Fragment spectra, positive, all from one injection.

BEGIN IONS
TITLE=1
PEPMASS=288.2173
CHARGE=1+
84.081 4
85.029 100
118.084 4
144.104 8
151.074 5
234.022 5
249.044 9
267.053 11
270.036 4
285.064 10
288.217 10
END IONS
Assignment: The ion is C15H30NO4+. Likely class: Fatty Acyls. Estimated probability 0.94. Elutes at 4.7 min.
Annotated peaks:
- 84.081 C5H10N+
- 85.029 C4H5O2+
- 288.217 precursor

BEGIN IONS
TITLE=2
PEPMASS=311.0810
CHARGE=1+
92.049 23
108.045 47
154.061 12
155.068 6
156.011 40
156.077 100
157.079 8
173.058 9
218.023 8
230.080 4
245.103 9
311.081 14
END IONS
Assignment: The ion is C12H15N4O4S+. Likely class: Benzene and substituted derivatives. Estimated probability 1.00. Elutes at 4.4 min.
Annotated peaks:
- 92.049 C6H6N+
- 108.045 C6H6NO+
- 154.061 C6H8N3O2+ (loss of C6H7NO2S)
- 156.011 C6H6NO2S+ (loss of C6H9N3O2)
- 156.077 C6H10N3O2+ (loss of C6H5NO2S)
- 218.023 C6H8N3O4S+ (loss of C6H7N)
- 245.103 C12H13N4O2+ (loss of H2O2S)
- 311.081 precursor

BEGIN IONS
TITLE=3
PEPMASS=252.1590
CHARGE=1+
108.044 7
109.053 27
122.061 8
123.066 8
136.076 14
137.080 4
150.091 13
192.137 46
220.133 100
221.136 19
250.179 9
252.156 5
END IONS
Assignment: Likely formula C14H21NO3 ([M+H]+, ion C14H22NO3+). Estimated probability 0.99. Elutes at 4.1 min.
Candidates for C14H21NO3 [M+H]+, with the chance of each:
- COC(=O)CCCCCCCc1ccc(O)cn1 (in silico) (0.15)
- something else (0.85)
Annotated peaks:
- 108.044 C6H6NO+ (loss of C8H16O2)
- 109.053 C6H7NO+•
- 122.061 C7H8NO+ (loss of C7H14O2)
- 136.076 C8H10NO+ (loss of C6H12O2)
- 150.091 C9H12NO+ (loss of C5H10O2)
- 192.137 C12H18NO+ (loss of C2H4O2)
- 220.133 C13H18NO2+ (loss of CH4O)

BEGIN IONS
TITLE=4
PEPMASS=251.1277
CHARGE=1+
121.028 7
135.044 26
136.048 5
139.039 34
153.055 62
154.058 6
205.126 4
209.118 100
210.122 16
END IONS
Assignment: Likely formula C14H18O4 ([M+H]+, ion C14H19O4+). Estimated probability 0.79. Elutes at 6.0 min.
Annotated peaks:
- 121.028 C7H5O2+ (loss of C7H14O2)
- 135.044 C8H7O2+ (loss of C6H12O2)
- 139.039 C7H7O3+ (loss of C7H12O)
- 153.055 C8H9O3+ (loss of C6H10O)
- 209.118 C12H17O3+ (loss of C2H2O)

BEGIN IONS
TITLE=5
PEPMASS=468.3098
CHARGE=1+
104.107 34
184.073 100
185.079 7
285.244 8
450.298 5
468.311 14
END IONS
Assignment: lysophosphatidylcholine; LPC 14:0; C22H46NO7P; [M+H]+. Elutes at 6.4 min.
Annotated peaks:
- 104.107 C5H14NO+
- 184.073 C5H15NO4P+
- 450.298 C22H45NO6P+ (loss of H2O)
- 468.311 precursor

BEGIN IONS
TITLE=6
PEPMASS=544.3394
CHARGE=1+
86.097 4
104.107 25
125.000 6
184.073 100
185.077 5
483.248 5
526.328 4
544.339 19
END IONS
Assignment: Level 3: LPC 20:4 | C28H50NO7P | [M+H]+. Elutes at 6.8 min.
Annotated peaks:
- 86.097 C5H12N+
- 104.107 C5H14NO+
- 125.000 C2H6O4P+
- 184.073 C5H15NO4P+
- 526.328 C28H49NO6P+ (loss of H2O)
- 544.339 precursor

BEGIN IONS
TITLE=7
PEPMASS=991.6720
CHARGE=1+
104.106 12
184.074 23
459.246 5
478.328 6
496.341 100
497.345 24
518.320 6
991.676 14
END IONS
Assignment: The ion is C48H101N2O14P2+. Likely class: Glycerophospholipids. Estimated probability 0.98. Elutes at 7.0 min.
Annotated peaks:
- 104.106 C5H14NO+
- 184.074 C5H15NO4P+
- 478.328 C24H49NO6P+
- 991.676 precursor

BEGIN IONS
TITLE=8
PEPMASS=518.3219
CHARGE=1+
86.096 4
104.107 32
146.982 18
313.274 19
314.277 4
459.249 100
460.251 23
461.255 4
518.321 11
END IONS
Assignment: [M+Na]+ of C24H50NO7P. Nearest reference: LPC 16:0; the fit is partial. Branching and the place of the chain on the backbone are not determined. Belongs to lysophosphatidylcholine. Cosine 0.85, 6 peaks. Elutes at 7.0 min.
Annotated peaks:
- 86.096 C5H12N+
- 104.107 C5H14NO+
- 146.982 C2H5NaO4P+
- 313.274 C19H37O3+
- 459.249 C21H41NaO7P+ (loss of C3H9N)
- 518.321 precursor

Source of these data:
Source: Homo sapiens
Instrument: maXis
Preparation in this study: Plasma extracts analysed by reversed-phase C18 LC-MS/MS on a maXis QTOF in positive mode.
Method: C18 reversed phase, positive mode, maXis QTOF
Material: blood plasma
Title: ONR - Human-Plasma - QTOF
